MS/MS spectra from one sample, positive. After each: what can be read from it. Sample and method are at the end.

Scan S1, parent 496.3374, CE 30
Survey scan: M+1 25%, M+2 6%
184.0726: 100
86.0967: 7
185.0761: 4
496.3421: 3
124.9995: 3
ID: Fragments: 184.0726 C5H15NO4P+, 86.0967 C5H12N+. Composition C24H51NO7P+; not identified further. Likely class: Glycerophospholipids. Retention 12.8 min.

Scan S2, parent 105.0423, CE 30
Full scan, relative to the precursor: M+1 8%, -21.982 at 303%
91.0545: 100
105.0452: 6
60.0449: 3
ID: Unassigned. Retention 12.9 min.

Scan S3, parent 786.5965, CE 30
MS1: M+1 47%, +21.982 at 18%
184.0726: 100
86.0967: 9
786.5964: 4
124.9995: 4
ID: [M+H]+ of PC 36:2, C44H84NO8P (rule-based lipid annotation). Retention 12.8 min.

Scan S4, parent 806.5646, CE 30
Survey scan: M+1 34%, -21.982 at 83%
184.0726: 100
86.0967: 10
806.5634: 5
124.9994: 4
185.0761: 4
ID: [M+H]+ of PC 38:6, C46H80NO8P. Retention 12.8 min.

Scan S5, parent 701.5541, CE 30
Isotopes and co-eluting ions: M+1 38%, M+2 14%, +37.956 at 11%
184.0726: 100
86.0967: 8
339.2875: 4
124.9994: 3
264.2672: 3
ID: Fragments: 184.0726 C5H15NO4P+, 86.0967 C5H12N+. Level 3: SM 34:2;O2 | C39H77N2O6P | [M+H]+. Sum composition; the individual chains are not resolved. Retention 12.9 min.

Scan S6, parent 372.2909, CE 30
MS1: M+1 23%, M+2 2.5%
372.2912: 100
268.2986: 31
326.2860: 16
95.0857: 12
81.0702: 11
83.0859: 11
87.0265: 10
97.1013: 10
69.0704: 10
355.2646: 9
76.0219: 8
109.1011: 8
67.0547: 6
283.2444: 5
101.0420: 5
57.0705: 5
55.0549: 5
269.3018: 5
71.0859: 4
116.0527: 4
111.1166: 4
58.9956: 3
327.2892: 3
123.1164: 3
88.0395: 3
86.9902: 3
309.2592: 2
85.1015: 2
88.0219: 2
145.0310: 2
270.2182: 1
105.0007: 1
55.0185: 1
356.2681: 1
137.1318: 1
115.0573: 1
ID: Likely formula C21H41NO2S ([M+H]+, ion C21H42NO2S+). Likely class: Carboxylic acids and derivatives. Retention 12.9 min.
Chance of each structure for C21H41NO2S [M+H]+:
- CCCCCCCCCCCCCCCCCC1NC(C(=O)O)CS1 (in silico) (0.20)
- other (0.80)

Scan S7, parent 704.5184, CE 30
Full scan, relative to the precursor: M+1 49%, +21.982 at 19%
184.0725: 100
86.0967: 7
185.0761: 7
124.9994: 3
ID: PC 30:1, C38H74NO8P, [M+H]+; phosphatidylcholine by its class-specific fragments. Sum composition; the individual chains are not resolved. Retention 12.9 min.

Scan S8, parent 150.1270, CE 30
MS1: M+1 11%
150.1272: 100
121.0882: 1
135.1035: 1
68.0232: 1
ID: Composition C10H16N+; not identified further. Retention 12.9 min.

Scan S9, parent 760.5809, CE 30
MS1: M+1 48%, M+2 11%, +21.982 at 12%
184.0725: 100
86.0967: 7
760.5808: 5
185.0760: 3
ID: phosphatidylcholine; PC 34:1; C42H82NO8P; [M+H]+. Retention 12.9 min.

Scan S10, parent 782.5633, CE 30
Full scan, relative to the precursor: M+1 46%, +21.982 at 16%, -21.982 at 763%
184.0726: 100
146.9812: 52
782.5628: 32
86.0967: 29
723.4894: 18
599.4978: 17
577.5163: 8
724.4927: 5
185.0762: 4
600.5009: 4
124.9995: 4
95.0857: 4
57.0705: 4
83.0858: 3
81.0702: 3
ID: Composition C42H82NNaO8P+; not identified further. Retention 12.8 min.

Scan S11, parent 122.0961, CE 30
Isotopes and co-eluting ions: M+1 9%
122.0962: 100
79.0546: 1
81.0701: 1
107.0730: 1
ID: Main product ions: 81.0701 C6H9+, 79.0546 C6H7+. Composition C8H12N+; not identified further. Retention 12.8 min.

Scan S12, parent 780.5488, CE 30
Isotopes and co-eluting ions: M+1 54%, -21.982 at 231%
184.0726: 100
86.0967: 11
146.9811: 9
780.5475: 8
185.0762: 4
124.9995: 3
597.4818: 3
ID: Likely formula C44H78NO8P ([M+H]+, ion C44H79NO8P+). Likely class: Glycerophospholipids. Retention 12.8 min.

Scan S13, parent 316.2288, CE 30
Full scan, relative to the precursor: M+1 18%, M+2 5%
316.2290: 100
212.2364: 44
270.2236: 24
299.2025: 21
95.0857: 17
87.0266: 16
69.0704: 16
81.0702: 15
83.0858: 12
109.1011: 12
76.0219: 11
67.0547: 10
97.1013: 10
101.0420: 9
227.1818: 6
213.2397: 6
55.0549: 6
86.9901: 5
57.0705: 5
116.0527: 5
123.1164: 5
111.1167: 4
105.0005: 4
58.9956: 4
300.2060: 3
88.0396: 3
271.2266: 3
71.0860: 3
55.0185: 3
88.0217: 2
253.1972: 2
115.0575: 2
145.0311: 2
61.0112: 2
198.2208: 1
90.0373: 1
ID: Fragment formulas: 212.2364 C14H30N+, 95.0857 C7H11+, 87.0266 C4H7S+, 69.0704 C5H9+. Likely formula C17H33NO2S ([M+H]+, ion C17H34NO2S+). Likely class: Carboxylic acids and derivatives. Retention 12.8 min.
Chance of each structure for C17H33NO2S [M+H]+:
- 2-tridecyl-1,3-thiazolidine-4-carboxylic acid, CCCCCCCCCCCCCC1NC(C(=O)O)CS1 (0.42)
- other (0.58)

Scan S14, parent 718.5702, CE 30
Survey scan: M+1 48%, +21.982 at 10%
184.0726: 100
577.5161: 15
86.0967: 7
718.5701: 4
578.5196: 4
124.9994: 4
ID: Fragments: 184.0726 C5H15NO4P+, 86.0967 C5H12N+. ether phosphatidylcholine; PC O-32:1; C40H80NO7P; [M+H]+. Retention 12.9 min.

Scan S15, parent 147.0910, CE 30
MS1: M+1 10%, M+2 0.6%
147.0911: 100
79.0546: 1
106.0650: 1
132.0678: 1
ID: Composition C9H11N2+; not identified further. Retention 12.9 min.

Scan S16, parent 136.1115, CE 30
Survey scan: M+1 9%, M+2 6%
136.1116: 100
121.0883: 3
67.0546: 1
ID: Composition C9H14N+; not identified further. Retention 12.9 min.

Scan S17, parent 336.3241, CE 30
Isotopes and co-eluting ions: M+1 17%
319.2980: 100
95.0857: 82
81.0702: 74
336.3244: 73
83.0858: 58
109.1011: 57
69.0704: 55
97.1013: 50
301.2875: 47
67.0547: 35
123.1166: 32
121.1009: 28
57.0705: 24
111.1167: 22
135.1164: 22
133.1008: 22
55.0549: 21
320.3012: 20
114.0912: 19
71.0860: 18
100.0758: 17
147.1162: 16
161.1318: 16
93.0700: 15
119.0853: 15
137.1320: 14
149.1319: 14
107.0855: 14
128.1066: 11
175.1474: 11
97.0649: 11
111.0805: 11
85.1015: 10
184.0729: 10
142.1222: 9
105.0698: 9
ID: Likely formula C22H41NO ([M+H]+, ion C22H42NO+). Retention 12.9 min.

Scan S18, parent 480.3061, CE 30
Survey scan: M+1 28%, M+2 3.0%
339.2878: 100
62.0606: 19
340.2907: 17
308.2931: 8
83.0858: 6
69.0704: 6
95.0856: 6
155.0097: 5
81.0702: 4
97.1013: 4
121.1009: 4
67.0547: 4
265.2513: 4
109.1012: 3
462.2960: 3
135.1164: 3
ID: LPE 18:1, C23H46NO7P, [M+H]+; lysophosphatidylethanolamine by its class-specific fragments. The chain is known only by its carbons and double bonds. Retention 12.8 min.

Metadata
Species: Homo sapiens
Method: positive mode, HSS T3 reversed phase
Time: 72 h pyruvate deprivation
Genotype: SIRT3 knockdown (shSIRT3)
Material: colorectal cancer cells
Strain: RKO
Treatment: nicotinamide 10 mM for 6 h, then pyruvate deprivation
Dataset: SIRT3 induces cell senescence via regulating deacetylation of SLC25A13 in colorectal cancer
